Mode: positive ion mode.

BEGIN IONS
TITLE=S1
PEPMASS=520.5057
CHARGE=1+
103.074 3
236.242 4
237.240 4
252.267 8 C17H34N+
264.268 100 C18H34N+
265.268 19
282.279 17 C18H36NO+
283.279 5
347.177 5
END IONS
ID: [M+H-H2O]+ of Cer 18:1;O2/16:0, C34H67NO3 (rule-based lipid annotation). Observed at 9.7 min.

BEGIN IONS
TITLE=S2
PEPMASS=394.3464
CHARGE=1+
95.096 2
98.987 2
112.094 2
114.092 3
134.097 30 C9H12N+
135.098 2
148.117 2
185.014 2
211.139 2
251.162 2
256.109 2
308.243 2
314.213 2
322.252 12 C23H32N+
323.263 6
338.287 2 C24H36N+
389.422 2
394.347 100 C28H44N+ (precursor)
END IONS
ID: Ion C28H44N+, likely [M+H]+ of C28H43N; structure open. Likely class: Benzene and substituted derivatives. Confidence 0.98. Observed at 10.2 min.
Structure candidates for C28H43N [M+H]+, most likely first: DODPA, CC(C)(C)CC(C)(C)c1ccc(Nc2ccc(C(C)(C)CC(C)(C)C)cc2)cc1: 0.30 | CCC(C)CC(C)(C)c1ccc(Nc2ccc(C(C)(C)CC(C)(C)C)cc2)cc1: 0.06 | something else: 0.64

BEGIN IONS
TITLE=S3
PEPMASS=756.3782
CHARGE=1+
103.076 100 C5H11O2+
119.059 27 C7H7N2+
148.104 38
149.044 37
159.104 31 C6H12FN4+
191.075 69
210.111 46
221.087 35
225.041 70
226.039 36
229.110 27
355.078 28
407.221 28
432.183 34
451.243 31
597.306 30
657.293 49
754.048 34
END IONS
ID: Formula C40H47F2N9O4 ([M+H]+), rings plus double bonds: 21. No structure assigned. Observed at 10.6 min.

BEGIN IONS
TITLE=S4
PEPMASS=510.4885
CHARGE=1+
93.065 5
224.240 9 C15H30N+
236.239 71 C16H30N+
237.241 20
237.277 6
238.259 7
250.257 5
252.270 14 C17H34N+
253.270 7
254.252 16
264.213 5
264.270 100 C18H34N+
265.270 32
282.280 11 C18H36NO+
283.282 6
451.255 10
474.463 5 C32H60NO+
492.470 6
END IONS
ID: Level 3: Cer 32:1;O2 | C32H63NO3 | [M+H]+. Only the total of carbons and double bonds is known. Observed at 10.6 min.

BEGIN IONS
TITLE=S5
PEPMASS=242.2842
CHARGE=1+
79.053 9
87.041 10
100.111 61 C6H14N+
101.118 12
119.061 11
130.158 24 C8H20N+
138.131 10
142.160 83 C9H20N+
143.164 39
155.105 9
158.068 9
160.084 10
163.120 9
184.206 45 C12H26N+
186.222 70 C12H28N+
187.223 11
213.118 9
242.284 100 C16H36N+ (precursor)
END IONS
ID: Composition C16H36N+; not identified further. Confidence 0.99. Observed at 11.0 min.

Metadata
Mass spectrometer: maXis
Method: C18 reversed phase, positive mode, LC-MS/MS, maXis Impact
Run type: blank
Title: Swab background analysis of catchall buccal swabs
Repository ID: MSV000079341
